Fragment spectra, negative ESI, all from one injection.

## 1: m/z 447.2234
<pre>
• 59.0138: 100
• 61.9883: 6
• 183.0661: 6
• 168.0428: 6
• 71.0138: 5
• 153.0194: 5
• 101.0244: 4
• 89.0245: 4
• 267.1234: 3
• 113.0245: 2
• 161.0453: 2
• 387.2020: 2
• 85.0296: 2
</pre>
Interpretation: Composition C21H35O10-; not identified further. Class: Prenol lipids. Estimated probability 1.00. CE 27.5.
Assigned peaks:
  183.0661 C9H11O4-
  153.0194 C7H5O4-
  71.0138 C3H3O2-
  59.0138 C2H3O2-

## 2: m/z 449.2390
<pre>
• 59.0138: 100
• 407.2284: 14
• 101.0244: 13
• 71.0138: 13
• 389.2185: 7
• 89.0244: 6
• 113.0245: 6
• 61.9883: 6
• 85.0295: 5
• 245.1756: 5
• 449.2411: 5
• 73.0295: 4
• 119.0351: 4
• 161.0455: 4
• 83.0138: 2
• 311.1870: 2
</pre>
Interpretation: Composition C21H37O10-; not identified further. Estimated probability 1.00. CE 27.5.
Possible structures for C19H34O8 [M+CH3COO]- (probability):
  7-Megastigmene-3,6,9-triol 9-glucoside, CC(C=CC1(O)C(C)CC(O)CC1(C)C)OC1OC(CO)C(O)C(O)C1O (0.09)
  Rehmaionoside B, CC(O)C=CC1(O)C(C)(C)CCCC1(C)OC1OC(CO)C(O)C(O)C1O (0.04)
  other (0.87)
Assigned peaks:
  449.2411 C21H37O10- precursor
  407.2284 C19H35O9- (loss of C2H2O)
  389.2185 C19H33O8- (loss of C2H4O2)
  245.1756 C13H25O4-
  113.0245 C5H5O3-
  101.0244 C4H5O3-
  89.0244 C3H5O3-
  85.0295 C4H5O2-
  73.0295 C3H5O2-
  71.0138 C3H3O2-
  59.0138 C2H3O2-

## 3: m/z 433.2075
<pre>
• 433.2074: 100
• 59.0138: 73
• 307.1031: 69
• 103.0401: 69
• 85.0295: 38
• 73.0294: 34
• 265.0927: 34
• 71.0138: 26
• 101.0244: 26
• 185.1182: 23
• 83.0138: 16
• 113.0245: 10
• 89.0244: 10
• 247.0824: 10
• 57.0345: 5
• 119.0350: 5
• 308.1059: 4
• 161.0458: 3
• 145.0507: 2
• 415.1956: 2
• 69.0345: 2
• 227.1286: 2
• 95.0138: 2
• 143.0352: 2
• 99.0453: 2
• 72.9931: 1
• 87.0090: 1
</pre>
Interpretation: C20H33O10-; most likely C20H34O10 as [M-H]-. No structure assigned. Estimated probability 0.98. CE 27.5.
Assigned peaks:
  433.2074 C20H33O10- precursor
  265.0927 C10H17O8-
  247.0824 C10H15O7-
  185.1182 C10H17O3-
  119.0350 C4H7O4-
  113.0245 C5H5O3-
  103.0401 C4H7O3-
  101.0244 C4H5O3-
  89.0244 C3H5O3-
  85.0295 C4H5O2-
  83.0138 C4H3O2-
  73.0294 C3H5O2-
  71.0138 C3H3O2-
  59.0138 C2H3O2-
  57.0345 C3H5O-

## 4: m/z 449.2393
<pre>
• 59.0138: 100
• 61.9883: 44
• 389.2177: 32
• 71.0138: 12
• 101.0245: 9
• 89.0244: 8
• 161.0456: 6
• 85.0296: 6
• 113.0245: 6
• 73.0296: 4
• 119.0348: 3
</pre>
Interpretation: Composition C21H37O10-; not identified further. Estimated probability 1.00. CE 27.5.
Assigned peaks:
  161.0456 C6H9O5-
  113.0245 C5H5O3-
  101.0245 C4H5O3-
  89.0244 C3H5O3-
  85.0296 C4H5O2-
  71.0138 C3H3O2-
  59.0138 C2H3O2-

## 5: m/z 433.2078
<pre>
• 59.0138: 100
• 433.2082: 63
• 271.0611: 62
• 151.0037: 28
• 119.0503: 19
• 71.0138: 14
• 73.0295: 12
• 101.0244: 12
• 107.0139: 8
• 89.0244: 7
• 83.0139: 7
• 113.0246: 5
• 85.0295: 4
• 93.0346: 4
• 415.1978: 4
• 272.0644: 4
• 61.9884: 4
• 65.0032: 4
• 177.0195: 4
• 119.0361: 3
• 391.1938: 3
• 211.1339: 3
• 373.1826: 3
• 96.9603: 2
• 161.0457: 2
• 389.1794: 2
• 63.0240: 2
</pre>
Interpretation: Composition C20H33O10-; not identified further. Estimated probability 0.94. CE 27.5.
Assigned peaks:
  433.2082 C20H33O10- precursor
  415.1978 C20H31O9- (loss of H2O)
  119.0503 C8H7O-
  113.0246 C5H5O3-
  101.0244 C4H5O3-
  93.0346 C6H5O-
  89.0244 C3H5O3-
  85.0295 C4H5O2-
  83.0139 C4H3O2-
  73.0295 C3H5O2-
  71.0138 C3H3O2-
  59.0138 C2H3O2-

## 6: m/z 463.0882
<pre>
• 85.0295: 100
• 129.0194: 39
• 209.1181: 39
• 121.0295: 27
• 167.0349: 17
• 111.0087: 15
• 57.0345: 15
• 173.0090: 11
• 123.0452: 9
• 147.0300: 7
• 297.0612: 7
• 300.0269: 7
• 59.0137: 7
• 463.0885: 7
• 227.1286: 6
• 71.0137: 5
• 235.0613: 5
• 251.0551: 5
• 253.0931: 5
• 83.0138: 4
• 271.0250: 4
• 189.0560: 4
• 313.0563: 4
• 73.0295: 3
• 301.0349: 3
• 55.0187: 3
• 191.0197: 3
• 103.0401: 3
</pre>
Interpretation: C21H19O12-; most likely C21H20O12 as [M-H]-. No structure assigned. Estimated probability 0.98. CE 27.5.
Assigned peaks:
  463.0885 C21H19O12- precursor
  235.0613 C12H11O5-
  173.0090 C6H5O6-
  167.0349 C8H7O4-
  147.0300 C5H7O5-
  129.0194 C5H5O4-
  123.0452 C7H7O2-
  121.0295 C7H5O2-
  111.0087 C5H3O3-
  85.0295 C4H5O2-
  83.0138 C4H3O2-
  71.0137 C3H3O2-
  59.0137 C2H3O2-
  57.0345 C3H5O-

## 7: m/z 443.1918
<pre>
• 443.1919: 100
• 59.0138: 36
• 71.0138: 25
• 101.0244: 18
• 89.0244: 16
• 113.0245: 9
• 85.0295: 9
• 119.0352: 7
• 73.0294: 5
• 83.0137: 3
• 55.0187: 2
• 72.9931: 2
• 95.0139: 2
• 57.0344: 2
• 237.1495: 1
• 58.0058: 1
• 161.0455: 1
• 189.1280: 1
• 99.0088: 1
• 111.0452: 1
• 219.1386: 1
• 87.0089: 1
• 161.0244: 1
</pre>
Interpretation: C21H31O10-; most likely C21H32O10 as [M-H]-. No structure assigned. Class: Prenol lipids. Estimated probability 0.98. CE 27.5.
Possible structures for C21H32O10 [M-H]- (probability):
  dihydrophaseic acid 4-O-glucoside, CC(C=CC1(O)C2(C)COC1(C)CC(OC1OC(CO)C(O)C(O)C1O)C2)=CC(=O)O (0.16)
  other (0.84)
Assigned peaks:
  443.1919 C21H31O10- precursor
  119.0352 C4H7O4-
  113.0245 C5H5O3-
  101.0244 C4H5O3-
  95.0139 C5H3O2-
  89.0244 C3H5O3-
  85.0295 C4H5O2-
  83.0137 C4H3O2-
  73.0294 C3H5O2-
  72.9931 C2HO3-
  71.0138 C3H3O2-
  59.0138 C2H3O2-
  57.0344 C3H5O-
  55.0187 C3H3O-

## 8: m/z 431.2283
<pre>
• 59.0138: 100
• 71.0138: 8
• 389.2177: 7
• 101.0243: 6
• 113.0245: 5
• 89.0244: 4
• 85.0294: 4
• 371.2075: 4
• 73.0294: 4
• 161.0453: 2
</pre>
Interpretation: Composition C21H35O9-; not identified further. Estimated probability 1.00. CE 27.5.
Assigned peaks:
  113.0245 C5H5O3-
  101.0243 C4H5O3-
  89.0244 C3H5O3-
  71.0138 C3H3O2-
  59.0138 C2H3O2-

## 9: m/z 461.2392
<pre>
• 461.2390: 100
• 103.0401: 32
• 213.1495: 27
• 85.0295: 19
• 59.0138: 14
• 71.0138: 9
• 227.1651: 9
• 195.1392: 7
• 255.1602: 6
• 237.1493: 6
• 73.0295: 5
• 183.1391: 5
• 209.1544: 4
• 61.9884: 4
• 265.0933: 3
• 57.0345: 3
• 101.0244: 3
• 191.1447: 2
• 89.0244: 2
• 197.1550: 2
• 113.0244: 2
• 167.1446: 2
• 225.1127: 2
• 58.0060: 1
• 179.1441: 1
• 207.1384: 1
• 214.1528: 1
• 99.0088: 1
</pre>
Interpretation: Composition C22H37O10-; not identified further. Estimated probability 0.91. CE 27.5.
Assigned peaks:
  461.2390 C22H37O10- precursor
  265.0933 C10H17O8-
  255.1602 C14H23O4-
  227.1651 C13H23O3-
  213.1495 C12H21O3-
  209.1544 C13H21O2-
  197.1550 C12H21O2-
  195.1392 C12H19O2-
  191.1447 C13H19O-
  183.1391 C11H19O2-
  167.1446 C11H19O-
  113.0244 C5H5O3-
  103.0401 C4H7O3-
  101.0244 C4H5O3-
  89.0244 C3H5O3-
  85.0295 C4H5O2-
  73.0295 C3H5O2-
  71.0138 C3H3O2-
  59.0138 C2H3O2-
  57.0345 C3H5O-

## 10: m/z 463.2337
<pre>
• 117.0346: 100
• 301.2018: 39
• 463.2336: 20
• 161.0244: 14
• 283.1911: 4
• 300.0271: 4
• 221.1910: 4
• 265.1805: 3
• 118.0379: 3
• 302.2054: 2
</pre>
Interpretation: Unassigned. CE 27.5.

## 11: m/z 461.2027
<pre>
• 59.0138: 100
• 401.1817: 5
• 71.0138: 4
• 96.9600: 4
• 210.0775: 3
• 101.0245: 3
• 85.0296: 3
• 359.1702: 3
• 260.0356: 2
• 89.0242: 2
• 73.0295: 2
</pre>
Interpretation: Composition C21H33O11-; not identified further. Estimated probability 0.99. CE 27.5.
Assigned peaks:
  401.1817 C19H29O9- (loss of C2H4O2)
  71.0138 C3H3O2-
  59.0138 C2H3O2-

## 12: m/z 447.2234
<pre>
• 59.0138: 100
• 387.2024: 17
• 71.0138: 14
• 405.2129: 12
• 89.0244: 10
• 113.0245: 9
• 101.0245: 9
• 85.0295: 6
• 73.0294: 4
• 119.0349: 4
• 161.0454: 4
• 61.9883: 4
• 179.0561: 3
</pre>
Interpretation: Composition C21H35O10-; not identified further. Class: Prenol lipids. Estimated probability 1.00. CE 27.5.
Assigned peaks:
  405.2129 C19H33O9- (loss of C2H2O)
  387.2024 C19H31O8- (loss of C2H4O2)
  161.0454 C6H9O5-
  119.0349 C4H7O4-
  113.0245 C5H5O3-
  101.0245 C4H5O3-
  89.0244 C3H5O3-
  85.0295 C4H5O2-
  73.0294 C3H5O2-
  71.0138 C3H3O2-
  59.0138 C2H3O2-

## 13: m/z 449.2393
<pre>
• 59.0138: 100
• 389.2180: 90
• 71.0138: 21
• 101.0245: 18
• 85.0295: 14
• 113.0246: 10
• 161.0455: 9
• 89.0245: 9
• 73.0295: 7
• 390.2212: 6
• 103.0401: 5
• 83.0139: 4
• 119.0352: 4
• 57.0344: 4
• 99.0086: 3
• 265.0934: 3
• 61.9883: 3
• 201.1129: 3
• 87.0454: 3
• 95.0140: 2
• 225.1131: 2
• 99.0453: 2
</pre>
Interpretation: Composition C21H37O10-; not identified further. Estimated probability 1.00. CE 27.5.
Assigned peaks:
  389.2180 C19H33O8- (loss of C2H4O2)
  161.0455 C6H9O5-
  119.0352 C4H7O4-
  113.0246 C5H5O3-
  103.0401 C4H7O3-
  101.0245 C4H5O3-
  89.0245 C3H5O3-
  85.0295 C4H5O2-
  83.0139 C4H3O2-
  73.0295 C3H5O2-
  71.0138 C3H3O2-
  59.0138 C2H3O2-

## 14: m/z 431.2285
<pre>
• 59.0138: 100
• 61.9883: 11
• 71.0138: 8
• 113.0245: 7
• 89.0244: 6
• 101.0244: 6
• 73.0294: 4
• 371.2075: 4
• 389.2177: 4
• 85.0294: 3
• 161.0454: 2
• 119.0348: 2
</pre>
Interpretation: Composition C21H35O9-; not identified further. Estimated probability 1.00. CE 27.5.
Assigned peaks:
  113.0245 C5H5O3-
  101.0244 C4H5O3-
  89.0244 C3H5O3-
  71.0138 C3H3O2-
  59.0138 C2H3O2-

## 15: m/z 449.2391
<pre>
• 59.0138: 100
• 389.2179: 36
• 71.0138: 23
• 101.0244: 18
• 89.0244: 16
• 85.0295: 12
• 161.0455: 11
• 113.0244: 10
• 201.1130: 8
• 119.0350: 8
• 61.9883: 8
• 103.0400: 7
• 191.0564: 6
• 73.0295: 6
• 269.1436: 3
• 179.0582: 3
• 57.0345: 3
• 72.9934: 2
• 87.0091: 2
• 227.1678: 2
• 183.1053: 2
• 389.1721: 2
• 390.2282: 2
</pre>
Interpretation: Composition C21H37O10-; not identified further. Estimated probability 1.00. CE 27.5.
Assigned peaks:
  389.2179 C19H33O8- (loss of C2H4O2)
  201.1130 C10H17O4-
  191.0564 C7H11O6-
  161.0455 C6H9O5-
  119.0350 C4H7O4-
  113.0244 C5H5O3-
  103.0400 C4H7O3-
  101.0244 C4H5O3-
  89.0244 C3H5O3-
  85.0295 C4H5O2-
  73.0295 C3H5O2-
  71.0138 C3H3O2-
  59.0138 C2H3O2-

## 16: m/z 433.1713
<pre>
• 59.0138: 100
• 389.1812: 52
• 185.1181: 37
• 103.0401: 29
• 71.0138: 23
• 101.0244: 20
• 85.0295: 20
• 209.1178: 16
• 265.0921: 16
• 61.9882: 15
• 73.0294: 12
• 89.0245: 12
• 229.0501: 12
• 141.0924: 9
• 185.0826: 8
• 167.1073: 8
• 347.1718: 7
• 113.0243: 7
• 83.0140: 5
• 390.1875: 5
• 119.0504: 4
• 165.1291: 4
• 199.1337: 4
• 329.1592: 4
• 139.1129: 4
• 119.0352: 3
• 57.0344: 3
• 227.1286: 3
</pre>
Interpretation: Composition C19H29O11-; not identified further. Estimated probability 1.00. CE 27.5.
Assigned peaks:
  347.1718 C16H27O8- (loss of C3H2O3)
  185.1181 C10H17O3-
  185.0826 C9H13O4-
  167.1073 C10H15O2-
  165.1291 C11H17O-
  141.0924 C8H13O2-
  119.0504 C8H7O-
  113.0243 C5H5O3-
  103.0401 C4H7O3-
  101.0244 C4H5O3-
  89.0245 C3H5O3-
  85.0295 C4H5O2-
  83.0140 C4H3O2-
  73.0294 C3H5O2-
  71.0138 C3H3O2-
  59.0138 C2H3O2-

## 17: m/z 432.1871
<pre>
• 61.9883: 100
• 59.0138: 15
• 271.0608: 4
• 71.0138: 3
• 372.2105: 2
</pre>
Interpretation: Ion formula probably C19H30NO10-. Estimated probability 0.78. CE 27.5.
Assigned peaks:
  59.0138 C2H3O2-

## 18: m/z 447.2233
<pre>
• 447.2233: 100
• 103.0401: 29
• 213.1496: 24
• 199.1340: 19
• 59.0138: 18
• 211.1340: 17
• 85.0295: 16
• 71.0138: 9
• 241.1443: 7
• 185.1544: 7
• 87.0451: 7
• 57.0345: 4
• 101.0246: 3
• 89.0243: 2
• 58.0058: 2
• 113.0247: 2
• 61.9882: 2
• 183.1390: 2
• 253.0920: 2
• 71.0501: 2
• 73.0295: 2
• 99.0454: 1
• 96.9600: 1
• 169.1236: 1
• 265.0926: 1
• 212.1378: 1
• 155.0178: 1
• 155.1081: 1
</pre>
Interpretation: C21H35O10-; most likely C21H36O10 as [M-H]-. No structure assigned. Estimated probability 0.92. CE 27.5.
Assigned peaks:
  447.2233 C21H35O10- precursor
  241.1443 C13H21O4-
  213.1496 C12H21O3-
  211.1340 C12H19O3-
  199.1340 C11H19O3-
  185.1544 C11H21O2-
  183.1390 C11H19O2-
  169.1236 C10H17O2-
  113.0247 C5H5O3-
  103.0401 C4H7O3-
  101.0246 C4H5O3-
  99.0454 C5H7O2-
  89.0243 C3H5O3-
  87.0451 C4H7O2-
  85.0295 C4H5O2-
  73.0295 C3H5O2-
  71.0501 C4H7O-
  71.0138 C3H3O2-
  59.0138 C2H3O2-
  57.0345 C3H5O-

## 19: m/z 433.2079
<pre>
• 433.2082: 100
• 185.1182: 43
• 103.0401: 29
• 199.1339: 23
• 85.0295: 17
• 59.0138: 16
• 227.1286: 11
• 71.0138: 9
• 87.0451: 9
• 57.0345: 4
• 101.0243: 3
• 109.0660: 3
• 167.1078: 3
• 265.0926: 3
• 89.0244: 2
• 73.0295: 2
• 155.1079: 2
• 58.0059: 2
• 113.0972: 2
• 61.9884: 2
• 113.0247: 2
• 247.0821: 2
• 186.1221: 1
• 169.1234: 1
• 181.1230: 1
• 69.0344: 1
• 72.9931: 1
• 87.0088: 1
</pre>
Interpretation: C20H33O10-; most likely C20H34O10 as [M-H]-. No structure assigned. Estimated probability 0.99. CE 27.5.
Assigned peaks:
  433.2082 C20H33O10- precursor
  227.1286 C12H19O4-
  199.1339 C11H19O3-
  185.1182 C10H17O3-
  167.1078 C10H15O2-
  155.1079 C9H15O2-
  109.0660 C7H9O-
  103.0401 C4H7O3-
  101.0243 C4H5O3-
  89.0244 C3H5O3-
  87.0451 C4H7O2-
  85.0295 C4H5O2-
  73.0295 C3H5O2-
  71.0138 C3H3O2-
  59.0138 C2H3O2-
  57.0345 C3H5O-

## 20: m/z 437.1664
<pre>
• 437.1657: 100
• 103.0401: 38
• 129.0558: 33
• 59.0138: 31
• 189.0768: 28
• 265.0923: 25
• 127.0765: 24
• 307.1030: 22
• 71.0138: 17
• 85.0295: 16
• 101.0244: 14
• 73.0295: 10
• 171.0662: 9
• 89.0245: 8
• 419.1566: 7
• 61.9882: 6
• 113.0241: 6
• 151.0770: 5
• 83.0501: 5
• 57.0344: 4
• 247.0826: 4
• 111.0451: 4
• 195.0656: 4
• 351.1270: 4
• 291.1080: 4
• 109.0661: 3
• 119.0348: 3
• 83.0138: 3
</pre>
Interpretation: Composition C18H29O12-; not identified further. Estimated probability 1.00. CE 27.5.
Assigned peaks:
  437.1657 C18H29O12- precursor
  419.1566 C18H27O11- (loss of H2O)
  247.0826 C10H15O7-
  189.0768 C8H13O5-
  171.0662 C8H11O4-
  151.0770 C9H11O2-
  129.0558 C6H9O3-
  127.0765 C7H11O2-
  119.0348 C4H7O4-
  113.0241 C5H5O3-
  111.0451 C6H7O2-
  109.0661 C7H9O-
  103.0401 C4H7O3-
  101.0244 C4H5O3-
  89.0245 C3H5O3-
  85.0295 C4H5O2-
  83.0501 C5H7O-
  83.0138 C4H3O2-
  73.0295 C3H5O2-
  71.0138 C3H3O2-
  59.0138 C2H3O2-
  57.0344 C3H5O-

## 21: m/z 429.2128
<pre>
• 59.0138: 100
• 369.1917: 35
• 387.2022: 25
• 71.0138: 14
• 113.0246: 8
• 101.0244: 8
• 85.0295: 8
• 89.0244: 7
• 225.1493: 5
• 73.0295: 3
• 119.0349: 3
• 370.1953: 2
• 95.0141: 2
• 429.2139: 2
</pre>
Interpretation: Composition C21H33O9-; not identified further. Estimated probability 1.00. CE 27.5.
Assigned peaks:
  429.2139 C21H33O9- precursor
  369.1917 C19H29O7- (loss of C2H4O2)
  225.1493 C13H21O3-
  113.0246 C5H5O3-
  101.0244 C4H5O3-
  89.0244 C3H5O3-
  85.0295 C4H5O2-
  71.0138 C3H3O2-
  59.0138 C2H3O2-

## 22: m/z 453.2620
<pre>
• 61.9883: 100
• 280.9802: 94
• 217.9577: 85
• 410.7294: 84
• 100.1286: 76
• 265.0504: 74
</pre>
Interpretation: No annotation. CE 27.5.

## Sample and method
Study organism: Melia azedarach
Instrument: Q Exactive
Data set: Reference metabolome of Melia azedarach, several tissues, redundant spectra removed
